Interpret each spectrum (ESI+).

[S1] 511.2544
227.1177 100 C14H15N2O+
255.1125 86 C15H15N2O2+
283.1071 46 C16H15N2O3+
229.1541 22
70.0652 21 C4H8N+
380.1601 17 C21H22N3O4+ (C6H13NO2 lost)
130.0646 15 C9H8N+
228.1212 14
256.1158 13
284.1110 9
116.0708 7 C5H10NO2+
86.0963 5 C5H12N+
381.1637 4
Annotation: Ion C27H35N4O6+, likely [M+H]+ of C27H34N4O6; structure open. Confidence 0.97. RT = 6.5 min

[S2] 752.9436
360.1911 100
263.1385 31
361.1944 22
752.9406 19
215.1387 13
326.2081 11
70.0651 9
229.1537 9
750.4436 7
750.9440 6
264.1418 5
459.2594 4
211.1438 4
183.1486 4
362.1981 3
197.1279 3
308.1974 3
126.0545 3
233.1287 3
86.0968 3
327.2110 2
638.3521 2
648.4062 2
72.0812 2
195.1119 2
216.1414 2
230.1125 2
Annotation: No annotation. RT = 6.5 min

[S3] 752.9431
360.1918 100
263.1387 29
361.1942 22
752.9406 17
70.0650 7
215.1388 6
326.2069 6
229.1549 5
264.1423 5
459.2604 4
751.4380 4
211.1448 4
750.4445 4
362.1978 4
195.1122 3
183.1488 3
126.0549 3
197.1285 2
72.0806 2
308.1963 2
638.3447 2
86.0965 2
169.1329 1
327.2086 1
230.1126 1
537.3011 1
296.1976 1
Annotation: Unassigned. RT = 6.6 min

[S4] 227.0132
164.0258 100 C9H7ClN+ (CH2ClN lost)
156.0678 88
157.0754 68 C10H9N2+ (Cl2 lost)
191.0366 61 C10H8ClN2+ (HCl lost)
227.0132 57 C10H9Cl2N2+ (precursor)
192.0443 52 C10H9ClN2+•
155.0604 38
130.0648 33 C9H8N+ (CHCl2N lost)
166.0228 18
193.0333 13
165.0289 11
194.0411 8
128.0499 8 C9H6N+ (CH3Cl2N lost)
158.0785 6
129.0559 5
Annotation: Ion C10H9Cl2N2+, likely [M+H]+ of C10H8Cl2N2; structure open. Confidence 0.99. RT = 6.6 min.
Structure candidates for C10H8Cl2N2 [M+H]+, most likely first: aminopyrrolnitrin, Nc1c(Cl)cccc1-c1c[nH]cc1Cl: 61%; none of these: 39%

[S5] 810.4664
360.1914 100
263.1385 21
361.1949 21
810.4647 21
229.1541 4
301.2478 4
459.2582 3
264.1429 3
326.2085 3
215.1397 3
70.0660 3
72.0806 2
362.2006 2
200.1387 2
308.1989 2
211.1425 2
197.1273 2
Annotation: Not annotated. RT = 6.6 min

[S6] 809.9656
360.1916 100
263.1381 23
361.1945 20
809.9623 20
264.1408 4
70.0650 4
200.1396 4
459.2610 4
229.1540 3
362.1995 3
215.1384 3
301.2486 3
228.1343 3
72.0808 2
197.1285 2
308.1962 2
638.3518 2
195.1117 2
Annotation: No confident match or formula. RT = 6.6 min

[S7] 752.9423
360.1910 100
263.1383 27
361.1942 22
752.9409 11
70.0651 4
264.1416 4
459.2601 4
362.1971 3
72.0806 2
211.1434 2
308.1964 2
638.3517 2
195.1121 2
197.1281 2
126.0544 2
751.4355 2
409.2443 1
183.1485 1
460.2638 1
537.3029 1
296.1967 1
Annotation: Unassigned. RT = 6.7 min

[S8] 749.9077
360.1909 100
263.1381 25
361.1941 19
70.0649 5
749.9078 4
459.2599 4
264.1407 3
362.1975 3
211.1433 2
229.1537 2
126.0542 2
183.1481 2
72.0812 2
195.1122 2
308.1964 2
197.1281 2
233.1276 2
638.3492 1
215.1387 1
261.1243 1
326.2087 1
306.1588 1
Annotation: No confident match or formula. RT = 6.7 min

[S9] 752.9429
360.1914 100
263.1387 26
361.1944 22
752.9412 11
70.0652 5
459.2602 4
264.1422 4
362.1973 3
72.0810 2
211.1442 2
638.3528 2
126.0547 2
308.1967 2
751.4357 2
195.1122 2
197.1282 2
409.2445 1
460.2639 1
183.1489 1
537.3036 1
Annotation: Not annotated. RT = 6.7 min

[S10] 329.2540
329.2543 100 C16H33N4O3+ (precursor)
116.0703 16 C5H10NO2+
70.0654 13 C4H8N+
158.0923 12 C6H12N3O2+ from *C(CCCN=C(N)N)C(=O)O
175.1192 10 C6H15N4O2+ from *NC(CCCN=C(N)N)C(=O)O
112.0866 7 C5H10N3+
130.0972 5 C5H12N3O+ (C11H21NO2 lost)
115.0862 4 C5H11N2O+
270.2062 4 C15H28NO3+ from *CCCC(NC(=O)CCCCCCCCC)C(=O)O
312.2270 4
72.0808 3 C4H10N+
144.0445 3
95.0852 2 C7H11+
114.1024 2 C5H12N3+
85.1012 2 C6H13+ from *CCCCCC
155.1427 2 C10H19O+ from *C(=O)CCCCCCCCC
81.0697 2 C6H9+
97.0759 1 C5H9N2+
117.0738 1
Annotation: C10:0 N-Acyl Arginine, C16H32N4O3, [M+H]+, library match (level 2). SMILES CCCCCCCCCC(=O)NC(CCCN=C(N)N)C(=O)O. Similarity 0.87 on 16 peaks. RT = 6.7 min

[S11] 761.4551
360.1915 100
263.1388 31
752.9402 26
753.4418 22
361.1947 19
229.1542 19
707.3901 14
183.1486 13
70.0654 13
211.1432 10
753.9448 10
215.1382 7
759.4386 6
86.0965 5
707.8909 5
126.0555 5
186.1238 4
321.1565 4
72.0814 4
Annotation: Unknown. RT = 6.7 min

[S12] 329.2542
329.2541 100 C16H33N4O3+ (precursor)
116.0705 16 C5H10NO2+
70.0652 14 C4H8N+
158.0923 13 C6H12N3O2+ from *C(CCCN=C(N)N)C(=O)O
175.1189 11 C6H15N4O2+ from *NC(CCCN=C(N)N)C(=O)O
112.0866 8 C5H10N3+
130.0972 5 C5H12N3O+ (C11H21NO2 lost)
270.2057 4 C15H28NO3+ from *CCCC(NC(=O)CCCCCCCCC)C(=O)O
115.0867 4 C5H11N2O+
144.0444 3
312.2277 3 C16H30N3O3+ (NH3 lost)
95.0858 3 C7H11+
114.1023 2 C5H12N3+
155.1433 2 C10H19O+ from *C(=O)CCCCCCCCC
81.0694 2 C6H9+
85.1012 2 C6H13+ from *CCCCCC
72.0803 1 C4H10N+
97.0762 1 C5H9N2+
172.1685 1
159.0945 1
71.0858 1 C5H11+ from *CCCCC
226.2151 1
113.0710 1 C5H9N2O+
271.2088 1
71.0496 1 C4H7O+
Annotation: Neutral formula C16H32N4O3 ([M+H]+); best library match C10:0 N-Acyl Arginine, SMILES NC(N)=NCCCC(NC(=O)CCCCCCCCC)C(=O)O. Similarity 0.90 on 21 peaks. RT = 6.8 min

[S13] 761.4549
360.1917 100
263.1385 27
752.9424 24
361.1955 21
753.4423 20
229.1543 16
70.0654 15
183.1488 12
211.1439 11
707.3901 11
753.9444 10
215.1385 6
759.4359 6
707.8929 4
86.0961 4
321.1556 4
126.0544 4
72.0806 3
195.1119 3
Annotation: Unassigned. RT = 6.8 min

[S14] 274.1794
274.1795 100 C17H24NO2+ (precursor)
173.0831 69 C11H11NO+•
256.1690 64 C17H22NO+ (H2O lost)
174.0892 14
184.0753 13
257.1728 11
272.1645 9
186.0907 9 C12H12NO+ (C5H12O lost)
198.0910 8
144.0806 8 C10H10N+ (C7H14O2 lost)
172.0755 4 C11H10NO+ (C6H14O lost)
200.1063 3 C13H14NO+ (C4H10O lost)
187.0971 3
144.0450 3 C9H6NO+ (C8H18O lost)
212.1069 3
185.0802 3
199.0978 3
130.0646 2
159.0654 1
Annotation: Ion C17H24NO2+, likely [M+H]+ of C17H23NO2; structure open. Confidence 1.00. RT = 6.8 min.
Structure candidates for C17H23NO2 [M+H]+, most likely first: Cc1c(CCCCCCCO)[nH]c2ccccc2c1=O (in silico): 10%; Cc1c(CCCCCC(C)O)[nH]c2ccccc2c1=O (in silico): 3%; none of these: 87%

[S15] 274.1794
274.1794 100 C17H24NO2+ (precursor)
173.0829 75 C11H11NO+•
256.1691 73 C17H22NO+ (H2O lost)
174.0884 18
184.0753 18
257.1730 13
198.0908 10
144.0801 10 C10H10N+ (C7H14O2 lost)
186.0912 9 C12H12NO+ (C5H12O lost)
272.1640 7
199.0971 4
187.0978 4
172.0752 4 C11H10NO+ (C6H14O lost)
200.1061 3 C13H14NO+ (C4H10O lost)
185.0793 3
212.1064 2
130.0645 2
144.0442 2
145.0874 2
118.0655 1
213.1132 1
175.0928 1
214.1204 1
159.0677 1
Annotation: Ion C17H24NO2+, likely [M+H]+ of C17H23NO2; structure open. Confidence 1.00. RT = 6.9 min.
Structure candidates for C17H23NO2 [M+H]+, most likely first: Cc1c(CCCCCCCO)[nH]c2ccccc2c1=O (in silico): 10%; Cc1c(CCCCCC(C)O)[nH]c2ccccc2c1=O (in silico): 3%; none of these: 87%

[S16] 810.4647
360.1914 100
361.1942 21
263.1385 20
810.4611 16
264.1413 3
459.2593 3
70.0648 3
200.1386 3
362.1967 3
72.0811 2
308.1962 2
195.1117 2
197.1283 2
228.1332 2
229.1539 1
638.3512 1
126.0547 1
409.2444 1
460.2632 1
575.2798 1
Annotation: Unknown. RT = 6.9 min

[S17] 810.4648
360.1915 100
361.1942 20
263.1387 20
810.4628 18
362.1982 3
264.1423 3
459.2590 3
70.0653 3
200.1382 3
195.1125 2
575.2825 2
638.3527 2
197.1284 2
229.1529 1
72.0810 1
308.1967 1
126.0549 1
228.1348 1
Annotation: No annotation. RT = 6.9 min

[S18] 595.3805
229.1542 100
70.0654 49 C4H8N+
439.2912 28 C22H39N4O5+ (C7H12N2O2 lost)
595.3798 25 C29H51N6O7+ (precursor)
183.1494 20
367.2326 17
254.1496 16 C12H20N3O3+
230.1581 13
211.1433 11 C11H19N2O2+
157.0968 11 C7H13N2O2+
129.1018 8 C6H13N2O+
552.3730 7
440.2956 7
209.1280 6 C11H17N2O2+
86.0967 5 C5H12N+
Annotation: Ion C29H51N6O7+, likely [M+H]+ of C29H50N6O7; structure open. Confidence 0.97. RT = 6.9 min

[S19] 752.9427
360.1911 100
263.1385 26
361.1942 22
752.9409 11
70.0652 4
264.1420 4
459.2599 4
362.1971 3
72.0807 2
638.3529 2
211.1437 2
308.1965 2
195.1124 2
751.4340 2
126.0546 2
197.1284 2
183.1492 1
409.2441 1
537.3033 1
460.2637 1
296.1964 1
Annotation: Unassigned. RT = 6.9 min

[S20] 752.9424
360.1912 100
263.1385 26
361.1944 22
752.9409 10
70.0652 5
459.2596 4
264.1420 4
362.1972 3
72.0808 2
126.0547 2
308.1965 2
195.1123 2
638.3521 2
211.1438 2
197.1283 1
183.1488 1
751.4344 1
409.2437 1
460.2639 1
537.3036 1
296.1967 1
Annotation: No annotation. RT = 6.9 min

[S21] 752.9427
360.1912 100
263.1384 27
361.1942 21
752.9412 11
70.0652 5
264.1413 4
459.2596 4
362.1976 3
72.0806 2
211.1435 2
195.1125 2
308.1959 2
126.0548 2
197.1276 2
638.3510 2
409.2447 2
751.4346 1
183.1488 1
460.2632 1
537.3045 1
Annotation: No confident match or formula. RT = 7.0 min

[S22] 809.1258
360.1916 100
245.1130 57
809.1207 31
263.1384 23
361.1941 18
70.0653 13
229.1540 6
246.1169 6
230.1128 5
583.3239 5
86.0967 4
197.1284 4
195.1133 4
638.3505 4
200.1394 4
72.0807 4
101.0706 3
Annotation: Not annotated. RT = 7.0 min

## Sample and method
Sample origin: Burkholderia
Mass spectrometer: impact
This injection: strain: Burkholderia ambifaria H14274; time: 48 h; medium: LB; extract: solid-phase extraction
Title: Burkholderia trimethoprim LB
Repository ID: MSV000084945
